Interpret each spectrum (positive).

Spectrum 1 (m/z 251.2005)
{125.0960, 999} [C8H13O+], {251.2005, 482} [C16H27O2+ (precursor)], {81.0699, 449} [C6H9+], {95.0855, 417} [C7H11+], {109.1011, 403} [C8H13+], {67.0542, 328} [C5H7+], {121.1011, 326}, {93.0698, 324} [C7H9+], {55.0178, 324} [C3H3O+], {107.0855, 316} [C8H11+], {97.1011, 272} [C7H13+], {202.0777, 258}, {55.0542, 248} [C4H7+], {135.1168, 235} [C10H15+]
-> Ion formula C16H27O2+; adduct and structure open. Confidence 1.00. tR 10.5 min.

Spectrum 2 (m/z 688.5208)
{89.0597, 999} [C4H9O2+], {133.0859, 557} [C6H13O3+], {177.1122, 213} [C8H17O4+], {85.1012, 174} [C6H13+], {202.0777, 134}, {117.0910, 97} [C6H13O2+], {97.0648, 94} [C6H9O+], {688.5192, 93} [C34H74NO12+ (precursor)], {87.0441, 91} [C4H7O2+], {257.2474, 82} [C16H33O2+], {671.4941, 80} [C34H71O12+], {123.0804, 79}, {109.1011, 78} [C8H13+], {130.0862, 73}
-> Ion formula C34H74NO12+; adduct and structure open. Likely class: Organooxygen compounds. Confidence 0.98. tR 10.5 min.

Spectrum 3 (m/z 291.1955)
{165.0910, 999} [C10H13O2+], {109.1011, 955} [C8H13+], {291.1954, 771} [C18H27O3+ (precursor)], {107.0855, 448} [C8H11+], {95.0855, 438} [C7H11+], {202.0777, 406}, {121.1011, 374}, {81.0699, 323} [C6H9+], {93.0698, 319} [C7H9+], {67.0542, 310} [C5H7+], {245.1900, 233} [C17H25O+], {123.1168, 218} [C9H15+], {123.0804, 208}, {135.1168, 202} [C10H15+]
-> Ion formula C18H27O3+; adduct and structure open. Confidence 1.00. tR 10.5 min.

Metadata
Mass spectrometer: Orbitrap Exploris 120
Preparation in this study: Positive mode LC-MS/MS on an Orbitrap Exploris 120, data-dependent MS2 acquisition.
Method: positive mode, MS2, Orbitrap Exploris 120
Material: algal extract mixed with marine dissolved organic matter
Data set: DOM Interlab LCMS Study - Lab 19
Tags: Marine DOM, Algal Extract, Interlab LCMS Study
